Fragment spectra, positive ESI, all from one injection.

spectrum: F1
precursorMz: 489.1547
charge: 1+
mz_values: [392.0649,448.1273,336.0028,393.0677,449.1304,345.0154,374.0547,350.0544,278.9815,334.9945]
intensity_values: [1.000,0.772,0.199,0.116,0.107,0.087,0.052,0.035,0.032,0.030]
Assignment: No confident match or formula. Retention 5.7 min.

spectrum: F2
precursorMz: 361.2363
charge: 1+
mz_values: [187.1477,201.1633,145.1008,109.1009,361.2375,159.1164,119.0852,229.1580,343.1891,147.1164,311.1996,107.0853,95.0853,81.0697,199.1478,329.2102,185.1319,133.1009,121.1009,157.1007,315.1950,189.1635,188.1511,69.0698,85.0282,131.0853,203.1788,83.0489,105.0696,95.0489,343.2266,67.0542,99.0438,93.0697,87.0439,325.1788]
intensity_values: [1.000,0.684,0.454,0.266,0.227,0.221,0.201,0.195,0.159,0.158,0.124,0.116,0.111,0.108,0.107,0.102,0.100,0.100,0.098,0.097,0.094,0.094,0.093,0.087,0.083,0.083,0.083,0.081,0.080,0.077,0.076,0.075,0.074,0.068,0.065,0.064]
assignment: ["C14H19+ (loss of C8H14O4)","C15H21+ (loss of C7H12O4)","C11H13+","C8H13+","C22H33O4+ precursor","C12H15+","C9H11+","C16H21O+ (loss of C6H12O3)",null,"C11H15+","C21H27O2+ (loss of CH6O2)","C8H11+","C7H11+","C6H9+","C15H19+ (loss of C7H14O4)","C21H29O3+ (loss of CH4O)","C14H17+ (loss of C8H16O4)","C10H13+",null,"C12H13+","C20H27O3+ (loss of C2H6O)","C14H21+ (loss of C8H12O4)",null,"C5H9+","C4H5O2+","C10H11+","C15H23+ (loss of C7H10O4)","C5H7O+","C8H9+","C6H7O+","C22H31O3+ (loss of H2O)","C5H7+","C5H7O2+","C7H9+","C4H7O2+",null]
Assignment: Ion formula C22H33O4+; adduct and structure open. Class: Prenol lipids. Estimated probability 1.00. Retention 5.5 min.

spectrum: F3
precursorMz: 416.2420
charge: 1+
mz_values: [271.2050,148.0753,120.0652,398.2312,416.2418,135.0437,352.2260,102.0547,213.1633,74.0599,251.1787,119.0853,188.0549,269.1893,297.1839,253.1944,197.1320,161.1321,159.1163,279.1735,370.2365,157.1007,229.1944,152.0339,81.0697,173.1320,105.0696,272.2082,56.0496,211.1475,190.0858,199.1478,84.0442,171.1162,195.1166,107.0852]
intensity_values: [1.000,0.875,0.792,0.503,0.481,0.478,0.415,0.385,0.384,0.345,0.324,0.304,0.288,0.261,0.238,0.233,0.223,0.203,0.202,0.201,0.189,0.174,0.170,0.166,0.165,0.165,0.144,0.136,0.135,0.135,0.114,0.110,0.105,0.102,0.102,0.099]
assignment: ["C19H27O+ (loss of C5H7NO4)","C9H10NO+","C4H10NO3+","C24H32NO4+ (loss of H2O)","C24H34NO5+ precursor","C8H7O2+","C23H30NO2+ (loss of CH2O2 + H2O)","C4H8NO2+","C16H21+","C3H8NO+","C19H23+ (loss of C5H11NO5)","C9H11+","C7H10NO5+","C19H25O+ (loss of C5H9NO4)","C20H25O2+ (loss of C4H9NO3)","C19H25+ (loss of C5H9NO5)","C15H17+","C12H17+","C12H15+","C20H23O+ (loss of C4H11NO4)","C23H32NO3+ (loss of CH2O2)","C12H13+","C17H25+ (loss of C7H9NO5)","C7H6NO3+","C6H9+","C13H17+","C8H9+",null,"C3H6N+","C16H19+","C11H12NO2+","C15H19+","C4H6NO+","C13H15+","C15H15+","C8H11+"]
Assignment: Likely formula C24H33NO5 ([M+H]+, ion C24H34NO5+). Estimated probability 0.87. Retention 5.5 min.

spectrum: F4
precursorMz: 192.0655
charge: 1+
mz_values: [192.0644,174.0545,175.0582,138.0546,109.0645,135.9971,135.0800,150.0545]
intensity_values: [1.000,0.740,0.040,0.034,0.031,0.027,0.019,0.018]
assignment: ["C10H10NO3+ precursor","C10H8NO2+ (loss of H2O)",null,"C7H8NO2+ (loss of C3H2O)","C7H9O+ (loss of C3HNO2)",null,null,null]
Assignment: Ion formula C10H10NO3+; adduct and structure open. Estimated probability 1.00. Retention 5.6 min.

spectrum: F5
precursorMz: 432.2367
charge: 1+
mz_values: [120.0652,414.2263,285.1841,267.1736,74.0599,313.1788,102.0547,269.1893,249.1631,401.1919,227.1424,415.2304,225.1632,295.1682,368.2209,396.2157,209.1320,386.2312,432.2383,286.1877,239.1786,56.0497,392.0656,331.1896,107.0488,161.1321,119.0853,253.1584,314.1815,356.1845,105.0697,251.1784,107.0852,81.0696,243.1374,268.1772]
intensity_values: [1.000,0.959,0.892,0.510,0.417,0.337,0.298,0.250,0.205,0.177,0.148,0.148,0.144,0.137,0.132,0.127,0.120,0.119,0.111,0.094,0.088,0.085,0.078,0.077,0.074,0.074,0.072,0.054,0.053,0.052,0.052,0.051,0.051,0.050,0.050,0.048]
assignment: ["C4H10NO3+","C24H32NO5+ (loss of H2O)","C19H25O2+ (loss of C5H9NO4)","C19H23O+ (loss of C5H11NO5)","C3H8NO+","C20H25O3+ (loss of C4H9NO3)","C4H8NO2+","C19H25O+ (loss of C5H9NO5)","C19H21+ (loss of C5H13NO6)",null,"C16H19O+",null,"C17H21+","C20H23O2+ (loss of C4H11NO4)","C23H30NO3+ (loss of CH2O2 + H2O)","C24H30NO4+ (loss of 2 H2O)","C16H17+","C23H32NO4+ (loss of CH2O2)","C24H34NO6+ precursor",null,"C18H23+ (loss of C6H11NO6)","C3H6N+",null,"C20H27O4+ (loss of C4H7NO2)","C7H7O+","C12H17+","C9H11+","C18H21O+ (loss of C6H13NO5)",null,"C21H26NO4+ (loss of C3H8O2)","C8H9+","C19H23+ (loss of C5H11NO6)","C8H11+","C6H9+","C16H19O2+ (loss of C8H15NO4)",null]
Assignment: Likely formula C24H33NO6 ([M+H]+, ion C24H34NO6+). Estimated probability 0.70. Retention 5.5 min.

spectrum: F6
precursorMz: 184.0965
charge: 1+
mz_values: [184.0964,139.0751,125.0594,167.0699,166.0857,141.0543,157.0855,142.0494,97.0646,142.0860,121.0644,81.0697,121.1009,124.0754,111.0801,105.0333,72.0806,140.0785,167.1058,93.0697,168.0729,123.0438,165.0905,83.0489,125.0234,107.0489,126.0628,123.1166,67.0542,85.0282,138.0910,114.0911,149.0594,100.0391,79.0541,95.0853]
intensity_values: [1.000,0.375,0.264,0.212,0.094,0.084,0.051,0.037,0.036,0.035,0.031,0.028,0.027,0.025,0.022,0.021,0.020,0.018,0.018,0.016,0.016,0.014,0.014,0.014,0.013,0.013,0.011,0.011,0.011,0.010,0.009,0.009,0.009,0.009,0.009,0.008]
assignment: ["C9H14NO3+ precursor","C8H11O2+ (loss of CH3NO)","C7H9O2+ (loss of C2H5NO)","C9H11O3+ (loss of NH3)","C9H12NO2+ (loss of H2O)","C7H9O3+ (loss of C2H5N)","C8H13O3+ (loss of HCN)","C6H8NO3+ (loss of C3H6)","C6H9O+ (loss of C3H5NO2)","C7H12NO2+ (loss of C2H2O)","C8H9O+ (loss of CH5NO2)","C6H9+ (loss of C3H5NO3)",null,"C7H10NO+ (loss of C2H4O2)","C7H11O+ (loss of C2H3NO2)","C7H5O+ (loss of C2H9NO2)","C4H10N+ (loss of C5H4O3)",null,null,"C7H9+ (loss of C2H5NO3)",null,null,null,null,null,null,null,null,null,null,null,null,null,null,null,null]
Assignment: Likely formula C9H13NO3 ([M+H]+, ion C9H14NO3+). Estimated probability 0.92. Retention 5.6 min.
Structure candidates for C9H13NO3 [M+H]+, most likely first: 3-Aipta, CC(=O)C1=C(O)C(C(C)C)NC1=O 0.15 | none of these 0.85

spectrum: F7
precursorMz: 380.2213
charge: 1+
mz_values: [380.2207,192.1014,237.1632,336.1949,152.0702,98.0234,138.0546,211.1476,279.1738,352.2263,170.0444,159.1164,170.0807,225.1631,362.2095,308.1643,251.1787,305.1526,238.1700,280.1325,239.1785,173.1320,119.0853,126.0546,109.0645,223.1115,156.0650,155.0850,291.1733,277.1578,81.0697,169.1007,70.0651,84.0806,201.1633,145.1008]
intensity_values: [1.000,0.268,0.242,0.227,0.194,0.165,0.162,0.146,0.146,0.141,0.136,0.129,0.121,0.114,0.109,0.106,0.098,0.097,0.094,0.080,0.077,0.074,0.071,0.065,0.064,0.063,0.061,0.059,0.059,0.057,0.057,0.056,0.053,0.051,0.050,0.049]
assignment: ["C24H30NO3+ precursor","C11H14NO2+ (loss of C13H16O)","C18H21+ (loss of C6H9NO3)","C22H26NO2+ (loss of C2H4O)","C8H10NO2+","C4H4NO2+","C7H8NO2+","C16H19+ (loss of C8H11NO3)","C20H23O+ (loss of C4H7NO2)","C23H30NO2+ (loss of CO)",null,"C12H15+","C8H12NO3+","C17H21+ (loss of C7H9NO3)",null,"C20H22NO2+ (loss of C4H8O)","C19H23+ (loss of C5H7NO3)","C21H21O2+ (loss of C3H9NO)",null,"C18H18NO2+ (loss of C6H12O)","C18H23+ (loss of C6H7NO3)","C13H17+","C9H11+","C6H8NO2+","C7H9O+","C16H15O+ (loss of C8H15NO2)","C7H10NO3+","C12H11+","C21H23O+ (loss of C3H7NO2)","C20H21O+ (loss of C4H9NO2)","C6H9+","C13H13+","C4H8N+","C5H10N+","C15H21+ (loss of C9H9NO3)","C11H13+"]
Assignment: Ion formula C24H30NO3+; adduct and structure open. Estimated probability 0.97. Retention 5.6 min.

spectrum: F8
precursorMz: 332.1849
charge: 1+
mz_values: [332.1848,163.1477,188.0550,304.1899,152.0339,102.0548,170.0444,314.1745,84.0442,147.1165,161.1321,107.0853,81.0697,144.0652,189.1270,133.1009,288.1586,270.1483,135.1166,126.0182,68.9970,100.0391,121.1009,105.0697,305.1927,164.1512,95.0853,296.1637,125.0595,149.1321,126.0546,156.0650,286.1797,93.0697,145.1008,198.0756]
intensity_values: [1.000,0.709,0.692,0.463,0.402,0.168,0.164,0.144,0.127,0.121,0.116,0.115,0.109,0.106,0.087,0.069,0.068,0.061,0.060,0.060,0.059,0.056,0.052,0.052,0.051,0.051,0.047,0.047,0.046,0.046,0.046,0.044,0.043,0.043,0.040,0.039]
assignment: ["C19H26NO4+ precursor","C12H19+ (loss of C7H7NO4)",null,"C18H26NO3+ (loss of CO)","C7H6NO3+ (loss of C12H20O)","C4H8NO2+","C7H8NO4+ (loss of C12H18)","C19H24NO3+ (loss of H2O)","C4H6NO+","C11H15+ (loss of C8H11NO4)","C12H17+ (loss of C7H9NO4)","C8H11+","C6H9+","C6H10NO3+ (loss of C13H16O)","C13H17O+ (loss of C6H9NO3)","C10H13+ (loss of C9H13NO4)","C17H22NO3+ (loss of C2H4O)","C17H20NO2+ (loss of C2H6O2)","C10H15+ (loss of C9H11NO4)","C5H4NO3+","C3HO2+","C4H6NO2+",null,"C8H9+",null,null,"C7H11+","C19H22NO2+ (loss of 2 H2O)","C7H9O2+","C11H17+ (loss of C8H9NO4)","C6H8NO2+","C7H10NO3+ (loss of C12H16O)","C18H24NO2+ (loss of CH2O2)","C7H9+","C11H13+ (loss of C8H13NO4)","C9H12NO4+ (loss of C10H14)"]
Assignment: Ion formula C19H26NO4+; adduct and structure open. Estimated probability 1.00. Retention 5.5 min.

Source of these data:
Source: Alternaria
Mass spectrometer: Q Exactive
Study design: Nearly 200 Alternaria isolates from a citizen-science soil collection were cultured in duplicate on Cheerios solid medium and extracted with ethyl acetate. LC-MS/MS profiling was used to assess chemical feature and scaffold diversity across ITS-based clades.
Extract: ethyl acetate
Material: fungal culture extract
Time: 3 weeks
Method: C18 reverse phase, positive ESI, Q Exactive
Data set: Chemical and Genetic Fungal Diversity
